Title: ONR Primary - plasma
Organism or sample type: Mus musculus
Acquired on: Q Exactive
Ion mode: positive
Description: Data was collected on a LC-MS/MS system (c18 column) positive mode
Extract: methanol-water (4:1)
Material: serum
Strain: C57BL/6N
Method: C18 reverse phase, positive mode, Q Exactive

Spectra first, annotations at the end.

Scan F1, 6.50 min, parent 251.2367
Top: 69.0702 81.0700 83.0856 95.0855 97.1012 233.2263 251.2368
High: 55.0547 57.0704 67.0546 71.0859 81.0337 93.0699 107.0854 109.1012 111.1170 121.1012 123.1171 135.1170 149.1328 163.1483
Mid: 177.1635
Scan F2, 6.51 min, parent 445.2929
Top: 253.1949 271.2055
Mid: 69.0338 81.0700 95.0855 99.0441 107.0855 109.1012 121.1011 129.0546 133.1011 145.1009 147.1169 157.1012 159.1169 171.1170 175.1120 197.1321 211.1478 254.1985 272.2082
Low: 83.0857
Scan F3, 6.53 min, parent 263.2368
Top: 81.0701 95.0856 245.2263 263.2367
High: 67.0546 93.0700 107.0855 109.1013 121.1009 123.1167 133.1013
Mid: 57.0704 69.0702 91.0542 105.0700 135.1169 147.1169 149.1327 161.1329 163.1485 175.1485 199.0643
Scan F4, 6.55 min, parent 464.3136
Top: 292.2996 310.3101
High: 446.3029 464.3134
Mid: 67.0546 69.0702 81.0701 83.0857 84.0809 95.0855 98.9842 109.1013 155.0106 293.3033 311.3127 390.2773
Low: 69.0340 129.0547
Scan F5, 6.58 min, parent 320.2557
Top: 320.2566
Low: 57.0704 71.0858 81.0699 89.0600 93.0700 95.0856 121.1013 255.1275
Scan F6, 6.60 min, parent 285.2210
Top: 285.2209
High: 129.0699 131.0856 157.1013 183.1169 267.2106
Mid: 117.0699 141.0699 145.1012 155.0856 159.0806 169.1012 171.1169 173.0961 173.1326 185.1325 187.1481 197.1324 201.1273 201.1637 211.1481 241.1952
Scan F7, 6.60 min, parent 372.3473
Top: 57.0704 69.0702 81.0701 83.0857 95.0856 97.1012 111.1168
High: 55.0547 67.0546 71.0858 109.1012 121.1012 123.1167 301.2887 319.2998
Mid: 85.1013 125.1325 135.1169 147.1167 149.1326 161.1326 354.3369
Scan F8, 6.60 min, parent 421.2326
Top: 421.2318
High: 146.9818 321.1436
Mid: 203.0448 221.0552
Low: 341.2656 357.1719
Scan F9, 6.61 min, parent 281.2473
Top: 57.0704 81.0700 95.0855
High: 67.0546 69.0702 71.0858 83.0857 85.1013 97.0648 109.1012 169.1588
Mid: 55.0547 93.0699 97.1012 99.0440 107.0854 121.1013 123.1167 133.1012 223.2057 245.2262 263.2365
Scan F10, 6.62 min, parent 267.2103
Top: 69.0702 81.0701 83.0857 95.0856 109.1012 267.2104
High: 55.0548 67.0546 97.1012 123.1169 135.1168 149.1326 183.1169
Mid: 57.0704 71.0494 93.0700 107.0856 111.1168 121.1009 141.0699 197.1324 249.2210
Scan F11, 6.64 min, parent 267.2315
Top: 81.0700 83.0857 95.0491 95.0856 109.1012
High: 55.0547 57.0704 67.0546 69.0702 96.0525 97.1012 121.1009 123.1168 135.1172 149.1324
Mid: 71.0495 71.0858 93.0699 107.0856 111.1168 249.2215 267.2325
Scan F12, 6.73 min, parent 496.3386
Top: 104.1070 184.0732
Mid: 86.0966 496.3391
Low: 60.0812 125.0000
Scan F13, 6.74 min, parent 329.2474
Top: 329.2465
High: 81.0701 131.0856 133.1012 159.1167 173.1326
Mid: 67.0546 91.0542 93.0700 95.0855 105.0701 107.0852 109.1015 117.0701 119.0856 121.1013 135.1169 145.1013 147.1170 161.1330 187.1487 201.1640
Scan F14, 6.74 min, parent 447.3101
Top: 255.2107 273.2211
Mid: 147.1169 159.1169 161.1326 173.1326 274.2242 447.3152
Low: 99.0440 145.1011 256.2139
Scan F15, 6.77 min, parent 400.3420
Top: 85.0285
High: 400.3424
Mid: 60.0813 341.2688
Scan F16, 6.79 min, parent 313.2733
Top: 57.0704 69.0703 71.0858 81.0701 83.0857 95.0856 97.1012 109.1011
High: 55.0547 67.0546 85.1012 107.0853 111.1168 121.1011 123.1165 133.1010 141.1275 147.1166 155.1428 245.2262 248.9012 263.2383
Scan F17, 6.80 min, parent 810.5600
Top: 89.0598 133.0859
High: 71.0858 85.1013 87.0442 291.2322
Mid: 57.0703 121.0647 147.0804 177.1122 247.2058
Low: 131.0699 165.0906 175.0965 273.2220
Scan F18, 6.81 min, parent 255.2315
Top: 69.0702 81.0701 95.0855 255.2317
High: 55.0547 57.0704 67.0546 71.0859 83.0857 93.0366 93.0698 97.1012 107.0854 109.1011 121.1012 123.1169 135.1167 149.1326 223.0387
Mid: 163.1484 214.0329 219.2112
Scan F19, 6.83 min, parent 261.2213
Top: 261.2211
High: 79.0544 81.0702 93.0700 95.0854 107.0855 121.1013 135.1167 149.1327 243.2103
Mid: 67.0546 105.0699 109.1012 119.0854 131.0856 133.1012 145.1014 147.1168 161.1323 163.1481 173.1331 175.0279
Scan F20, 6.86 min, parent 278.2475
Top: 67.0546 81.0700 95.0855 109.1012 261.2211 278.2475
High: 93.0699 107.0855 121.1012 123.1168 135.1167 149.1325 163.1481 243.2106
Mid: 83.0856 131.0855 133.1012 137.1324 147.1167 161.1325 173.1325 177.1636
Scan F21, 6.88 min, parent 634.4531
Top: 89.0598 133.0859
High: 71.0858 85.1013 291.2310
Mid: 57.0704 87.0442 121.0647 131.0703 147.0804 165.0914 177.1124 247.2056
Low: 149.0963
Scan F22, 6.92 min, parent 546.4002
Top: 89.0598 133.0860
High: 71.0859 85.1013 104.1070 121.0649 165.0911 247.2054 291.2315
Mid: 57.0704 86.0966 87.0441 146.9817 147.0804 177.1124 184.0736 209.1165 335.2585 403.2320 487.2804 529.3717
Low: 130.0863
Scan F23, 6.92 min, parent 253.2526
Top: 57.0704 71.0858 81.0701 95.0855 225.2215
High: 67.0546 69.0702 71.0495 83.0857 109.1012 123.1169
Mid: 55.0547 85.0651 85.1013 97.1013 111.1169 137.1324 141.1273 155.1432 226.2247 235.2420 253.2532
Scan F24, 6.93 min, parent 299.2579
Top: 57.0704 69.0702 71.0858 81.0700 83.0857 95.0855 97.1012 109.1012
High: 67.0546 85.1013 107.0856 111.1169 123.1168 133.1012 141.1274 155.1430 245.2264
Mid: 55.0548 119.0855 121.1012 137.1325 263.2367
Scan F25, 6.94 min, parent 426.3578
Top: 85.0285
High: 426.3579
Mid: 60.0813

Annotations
F1 (251.2367): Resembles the [M+H-H2O]+ spectrum of FA 18:1 (m/z 265.2526); the precursor differs by -CH2. (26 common, 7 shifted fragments) That gives C17H31O+.
Peaks:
- 55.0547 C4H7+
- 57.0704 C4H9+
- 67.0546 C5H7+
- 69.0702 C5H9+
- 71.0859 C5H11+
- 81.0700 C6H9+
- 83.0856 C6H11+
- 93.0699 C7H9+
- 95.0855 C7H11+
- 97.1012 C7H13+
- 107.0854 C8H11+
- 109.1012 C8H13+
- 111.1170 C8H15+
- 121.1012 C9H13+
- 123.1171 C9H15+
- 135.1170 C10H15+
- 149.1328 C11H17+
- 163.1483 C12H19+
- 177.1635 C13H21+
- 233.2263 C17H29+
- 251.2368 C17H31O+ precursor
F2 (445.2929): Likely formula C27H40O5 ([M+H]+, ion C27H41O5+). Class: Steroids and steroid derivatives.
Peaks:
- 69.0338 C4H5O+
- 81.0700 C6H9+
- 83.0857 C6H11+
- 95.0855 C7H11+
- 99.0441 C5H7O2+
- 107.0855 C8H11+
- 109.1012 C8H13+
- 121.1011 C9H13+
- 129.0546 C6H9O3+
- 133.1011 C10H13+
- 145.1009 C11H13+
- 147.1169 C11H15+
- 157.1012 C12H13+
- 159.1169 C12H15+
- 171.1170 C13H15+
- 175.1120 C12H15O+
- 197.1321 C15H17+
- 211.1478 C16H19+
- 253.1949 C19H25+
- 271.2055 C19H27O+
F3 (263.2368): Composition C18H31O+; not identified further. Class: Fatty Acyls.
Peaks:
- 57.0704 C4H9+
- 67.0546 C5H7+
- 69.0702 C5H9+
- 81.0701 C6H9+
- 91.0542 C7H7+
- 93.0700 C7H9+
- 95.0856 C7H11+
- 105.0700 C8H9+
- 107.0855 C8H11+
- 109.1013 C8H13+
- 121.1009 C9H13+
- 123.1167 C9H15+
- 133.1013 C10H13+
- 135.1169 C10H15+
- 147.1169 C11H15+
- 149.1327 C11H17+
- 161.1329 C12H17+
- 163.1485 C12H19+
- 175.1485 C13H19+
- 245.2263 C18H29+
- 263.2367 C18H31O+ precursor
F4 (464.3136): Likely formula C23H46NO6P ([M+H]+, ion C23H47NO6P+). Class: Glycerophospholipids.
Peaks:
- 67.0546 C5H7+
- 69.0340 C4H5O+
- 69.0702 C5H9+
- 81.0701 C6H9+
- 83.0857 C6H11+
- 84.0809 C5H10N+
- 95.0855 C7H11+
- 98.9842 H4O4P+
- 109.1013 C8H13+
- 129.0547 C6H9O3+
- 155.0106 C3H8O5P+
- 292.2996 C20H38N+
- 310.3101 C20H40NO+
- 390.2773 C20H41NO4P+
- 446.3029 C23H45NO5P+
- 464.3134 C23H47NO6P+ precursor
Candidates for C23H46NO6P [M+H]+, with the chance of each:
- CCCCCC=CCC=CCCCCCCCCNCCOP(=O)(O)OCC(O)CO (in silico) 0.13
- other 0.87
F5 (320.2557): Composition C18H35NNaO2+; not identified further. This ion alone may not settle the call.
Peaks:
- 57.0704 C4H9+
- 71.0858 C5H11+
- 81.0699 C6H9+
- 93.0700 C7H9+
- 95.0856 C7H11+
- 121.1013 C9H13+
- 320.2566 C18H35NNaO2+ precursor
F6 (285.2210): Composition C20H29O+; not identified further.
Peaks:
- 117.0699 C9H9+
- 129.0699 C10H9+
- 131.0856 C10H11+
- 141.0699 C11H9+
- 145.1012 C11H13+
- 155.0856 C12H11+
- 157.1013 C12H13+
- 159.0806 C11H11O+
- 169.1012 C13H13+
- 171.1169 C13H15+
- 173.0961 C12H13O+
- 173.1326 C13H17+
- 183.1169 C14H15+
- 185.1325 C14H17+
- 187.1481 C14H19+
- 197.1324 C15H17+
- 201.1273 C14H17O+
- 201.1637 C15H21+
- 211.1481 C16H19+
- 241.1952 C18H25+
- 267.2106 C20H27+
- 285.2209 C20H29O+ precursor
F7 (372.3473): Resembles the [M+H]+ spectrum of FA 22:1 amide (m/z 338.3417); the precursor differs by +H2O2. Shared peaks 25, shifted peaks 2. Likely C22H45NO3, observed as [M+H]+. The scaffold is a hypothesis.
Peaks:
- 55.0547 C4H7+
- 57.0704 C4H9+
- 67.0546 C5H7+
- 69.0702 C5H9+
- 71.0858 C5H11+
- 81.0701 C6H9+
- 83.0857 C6H11+
- 85.1013 C6H13+
- 95.0856 C7H11+
- 97.1012 C7H13+
- 109.1012 C8H13+
- 111.1168 C8H15+
- 121.1012 C9H13+
- 123.1167 C9H15+
- 125.1325 C9H17+
- 135.1169 C10H15+
- 149.1326 C11H17+
F8 (421.2326): Likely formula C18H39O7P ([M+Na]+, ion C18H39NaO7P+). Class: Organic phosphoric acids and derivatives.
Peaks:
- 146.9818 C2H5NaO4P+
- 203.0448 C6H13NaO4P+
- 221.0552 C6H15NaO5P+
- 321.1436 C12H27NaO6P+
- 341.2656 C18H38NaO4+
- 421.2318 C18H39NaO7P+ precursor
Candidates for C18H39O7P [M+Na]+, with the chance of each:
- Tri(butoxyethyl)phosphate, CCCCOCCOP(=O)(OCCOCCCC)OCCOCCCC 0.17
- other 0.83
F9 (281.2473): Composition C18H33O2+; not identified further.
Peaks:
- 55.0547 C4H7+
- 57.0704 C4H9+
- 67.0546 C5H7+
- 69.0702 C5H9+
- 71.0858 C5H11+
- 81.0700 C6H9+
- 83.0857 C6H11+
- 85.1013 C6H13+
- 93.0699 C7H9+
- 95.0855 C7H11+
- 97.0648 C6H9O+
- 97.1012 C7H13+
- 99.0440 C5H7O2+
- 107.0854 C8H11+
- 109.1012 C8H13+
- 121.1013 C9H13+
- 123.1167 C9H15+
- 133.1012 C10H13+
- 169.1588 C11H21O+
- 223.2057 C15H27O+
- 245.2262 C18H29+
- 263.2365 C18H31O+
F10 (267.2103): Composition C20H27+; not identified further.
Peaks:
- 55.0548 C4H7+
- 57.0704 C4H9+
- 67.0546 C5H7+
- 69.0702 C5H9+
- 81.0701 C6H9+
- 83.0857 C6H11+
- 93.0700 C7H9+
- 95.0856 C7H11+
- 97.1012 C7H13+
- 107.0856 C8H11+
- 109.1012 C8H13+
- 111.1168 C8H15+
- 121.1009 C9H13+
- 123.1169 C9H15+
- 135.1168 C10H15+
- 141.0699 C11H9+
- 149.1326 C11H17+
- 183.1169 C14H15+
- 197.1324 C15H17+
- 267.2104 C20H27+ precursor
F11 (267.2315): Composition C17H31O2+; not identified further.
Peaks:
- 55.0547 C4H7+
- 57.0704 C4H9+
- 67.0546 C5H7+
- 69.0702 C5H9+
- 71.0495 C4H7O+
- 71.0858 C5H11+
- 81.0700 C6H9+
- 83.0857 C6H11+
- 93.0699 C7H9+
- 95.0491 C6H7O+
- 95.0856 C7H11+
- 97.1012 C7H13+
- 107.0856 C8H11+
- 109.1012 C8H13+
- 111.1168 C8H15+
- 121.1009 C9H13+
- 123.1168 C9H15+
- 135.1172 C10H15+
- 149.1324 C11H17+
- 249.2215 C17H29O+
- 267.2325 C17H31O2+ precursor
F12 (496.3386): LPC 16:0, C24H50NO7P, [M+H]+; lysophosphatidylcholine by its class-specific fragments. The spectrum gives chain length, not branching or attachment site.
Peaks:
- 60.0812 C3H10N+
- 86.0966 C5H12N+
- 104.1070 C5H14NO+
- 125.0000 C2H6O4P+
- 184.0732 C5H15NO4P+
- 496.3391 C24H51NO7P+ precursor
F13 (329.2474): Composition C22H33O2+; not identified further.
Peaks:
- 67.0546 C5H7+
- 81.0701 C6H9+
- 91.0542 C7H7+
- 93.0700 C7H9+
- 95.0855 C7H11+
- 105.0701 C8H9+
- 107.0852 C8H11+
- 109.1015 C8H13+
- 117.0701 C9H9+
- 119.0856 C9H11+
- 121.1013 C9H13+
- 131.0856 C10H11+
- 133.1012 C10H13+
- 135.1169 C10H15+
- 145.1013 C11H13+
- 147.1170 C11H15+
- 159.1167 C12H15+
- 161.1330 C12H17+
- 173.1326 C13H17+
- 187.1487 C14H19+
- 201.1640 C15H21+
- 329.2465 C22H33O2+ precursor
F14 (447.3101): Composition C27H43O5+; not identified further. Class: Steroids and steroid derivatives.
Peaks:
- 99.0440 C5H7O2+
- 145.1011 C11H13+
- 147.1169 C11H15+
- 159.1169 C12H15+
- 161.1326 C12H17+
- 173.1326 C13H17+
- 255.2107 C19H27+
- 273.2211 C19H29O+
- 447.3152 C27H43O5+ precursor
F15 (400.3420): Composition C23H46NO4+; not identified further. Class: Fatty Acyls.
Peaks:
- 60.0813 C3H10N+
- 85.0285 C4H5O2+
- 341.2688 C20H37O4+
- 400.3424 C23H46NO4+ precursor
F16 (313.2733): Composition C19H37O3+; not identified further. Class: Fatty Acyls.
Peaks:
- 55.0547 C4H7+
- 57.0704 C4H9+
- 67.0546 C5H7+
- 69.0703 C5H9+
- 71.0858 C5H11+
- 81.0701 C6H9+
- 83.0857 C6H11+
- 85.1012 C6H13+
- 95.0856 C7H11+
- 97.1012 C7H13+
- 107.0853 C8H11+
- 109.1011 C8H13+
- 111.1168 C8H15+
- 121.1011 C9H13+
- 123.1165 C9H15+
- 133.1010 C10H13+
- 141.1275 C9H17O+
- 147.1166 C11H15+
- 155.1428 C10H19O+
- 245.2262 C18H29+
F17 (810.5600): Likely formula C41H76O14 ([M+NH4]+, ion C41H80NO14+). Class: Phenol ethers.
Peaks:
- 57.0703 C4H9+
- 71.0858 C5H11+
- 85.1013 C6H13+
- 87.0442 C4H7O2+
- 89.0598 C4H9O2+
- 121.0647 C8H9O+
- 131.0699 C6H11O3+
- 133.0859 C6H13O3+
- 147.0804 C10H11O+
- 165.0906 C10H13O2+
- 175.0965 C8H15O4+
- 177.1122 C8H17O4+
- 247.2058 C17H27O+
- 273.2220 C19H29O+
- 291.2322 C19H31O2+
Candidates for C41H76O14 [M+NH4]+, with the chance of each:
- CCCCCCCCCc1ccc(OCCOCCOCCOCCOCCOCCOCCOCCOCCOCCOCCOCCOCCO)cc1 0.46
- CCCCCCC(C)(C)c1ccc(OCCOCCOCCOCCOCCOCCOCCOCCOCCOCCOCCOCCOCCO)cc1 0.07
- CCC(C)CCC(CC)c1ccc(OCCOCCOCCOCCOCCOCCOCCOCCOCCOCCOCCOCCOCCO)cc1 0.05
- CCCCCC(C)(CC)c1ccc(OCCOCCOCCOCCOCCOCCOCCOCCOCCOCCOCCOCCOCCO)cc1 0.04
- other 0.38
F18 (255.2315): Composition C16H31O2+; not identified further.
Peaks:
- 55.0547 C4H7+
- 57.0704 C4H9+
- 67.0546 C5H7+
- 69.0702 C5H9+
- 71.0859 C5H11+
- 81.0701 C6H9+
- 83.0857 C6H11+
- 93.0698 C7H9+
- 95.0855 C7H11+
- 97.1012 C7H13+
- 107.0854 C8H11+
- 109.1011 C8H13+
- 121.1012 C9H13+
- 123.1169 C9H15+
- 135.1167 C10H15+
- 219.2112 C16H27+
- 255.2317 C16H31O2+ precursor
F19 (261.2213): Composition C18H29O+; not identified further.
Peaks:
- 67.0546 C5H7+
- 79.0544 C6H7+
- 81.0702 C6H9+
- 93.0700 C7H9+
- 95.0854 C7H11+
- 105.0699 C8H9+
- 107.0855 C8H11+
- 109.1012 C8H13+
- 119.0854 C9H11+
- 121.1013 C9H13+
- 131.0856 C10H11+
- 133.1012 C10H13+
- 135.1167 C10H15+
- 145.1014 C11H13+
- 147.1168 C11H15+
- 149.1327 C11H17+
- 161.1323 C12H17+
- 163.1481 C12H19+
- 173.1331 C13H17+
- 243.2103 C18H27+
- 261.2211 C18H29O+ precursor
F20 (278.2475): Composition C18H32NO+; not identified further.
Peaks:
- 67.0546 C5H7+
- 81.0700 C6H9+
- 83.0856 C6H11+
- 93.0699 C7H9+
- 95.0855 C7H11+
- 107.0855 C8H11+
- 109.1012 C8H13+
- 121.1012 C9H13+
- 123.1168 C9H15+
- 131.0855 C10H11+
- 133.1012 C10H13+
- 135.1167 C10H15+
- 137.1324 C10H17+
- 147.1167 C11H15+
- 149.1325 C11H17+
- 161.1325 C12H17+
- 163.1481 C12H19+
- 177.1636 C13H21+
- 243.2106 C18H27+
- 261.2211 C18H29O+
- 278.2475 C18H32NO+ precursor
F21 (634.4531): [M+NH4]+, C33H60O10, CCCCCCCCCc1ccc(OCCOCCOCCOCCOCCOCCOCCOCCOCCO)cc1, Nonoxynol-9 [level 2]. Belongs to Benzenoids > Phenol ethers.
Peaks:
- 57.0704 C4H9+
- 71.0858 C5H11+
- 85.1013 C6H13+
- 87.0442 C4H7O2+
- 89.0598 C4H9O2+
- 121.0647 C8H9O+
- 131.0703 C6H11O3+
- 133.0859 C6H13O3+
- 147.0804 C10H11O+
- 149.0963 C10H13O+
- 165.0914 C10H13O2+
- 177.1124 C8H17O4+
- 247.2056 C17H27O+
- 291.2310 C19H31O2+
F22 (546.4002): Composition C29H56NO8+; not identified further. Class: Phenol ethers.
Peaks:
- 57.0704 C4H9+
- 71.0859 C5H11+
- 85.1013 C6H13+
- 87.0441 C4H7O2+
- 121.0649 C8H9O+
- 147.0804 C10H11O+
- 165.0911 C10H13O2+
- 209.1165 C12H17O3+
- 247.2054 C17H27O+
- 291.2315 C19H31O2+
- 403.2320 C20H35O8+
- 529.3717 C29H53O8+
F23 (253.2526): Composition C17H33O+; not identified further.
Peaks:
- 55.0547 C4H7+
- 57.0704 C4H9+
- 67.0546 C5H7+
- 69.0702 C5H9+
- 71.0495 C4H7O+
- 71.0858 C5H11+
- 81.0701 C6H9+
- 83.0857 C6H11+
- 85.0651 C5H9O+
- 85.1013 C6H13+
- 95.0855 C7H11+
- 97.1013 C7H13+
- 109.1012 C8H13+
- 111.1169 C8H15+
- 123.1169 C9H15+
- 137.1324 C10H17+
- 141.1273 C9H17O+
- 155.1432 C10H19O+
- 225.2215 C15H29O+
- 235.2420 C17H31+
- 253.2532 C17H33O+ precursor
Candidates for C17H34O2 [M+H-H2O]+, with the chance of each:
- 4-hydroxyheptadecan-6-one, CCCCCCCCCCCC(=O)CC(O)CCC 0.17
- FA 17:0, CCCCCCCCCCCCCCCCC(=O)O 0.03
- 1-hydroxyheptadecan-4-one, CCCCCCCCCCCCCC(=O)CCCO 0.03
- other 0.77
F24 (299.2579): Likely formula C18H34O3 ([M+H]+, ion C18H35O3+). Class: Fatty Acyls.
Peaks:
- 55.0548 C4H7+
- 57.0704 C4H9+
- 67.0546 C5H7+
- 69.0702 C5H9+
- 71.0858 C5H11+
- 81.0700 C6H9+
- 83.0857 C6H11+
- 85.1013 C6H13+
- 95.0855 C7H11+
- 97.1012 C7H13+
- 107.0856 C8H11+
- 109.1012 C8H13+
- 111.1169 C8H15+
- 119.0855 C9H11+
- 121.1012 C9H13+
- 123.1168 C9H15+
- 133.1012 C10H13+
- 137.1325 C10H17+
- 141.1274 C9H17O+
- 155.1430 C10H19O+
- 245.2264 C18H29+
- 263.2367 C18H31O+
Candidates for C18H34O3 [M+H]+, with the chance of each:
- 9-Oxooctadecanoic acid, CCCCCCCCCC(=O)CCCCCCCC(=O)O 0.46
- 10-Oxooctadecanoic acid, CCCCCCCCC(=O)CCCCCCCCC(=O)O 0.05
- FA 18:1+1O, CCCCCCCCC1OC1CCCCCCCC(=O)O 0.04
- other 0.45
F25 (426.3578): Composition C25H48NO4+; not identified further. Class: Fatty Acyls.
Peaks:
- 60.0813 C3H10N+
- 85.0285 C4H5O2+
- 426.3579 C25H48NO4+ precursor
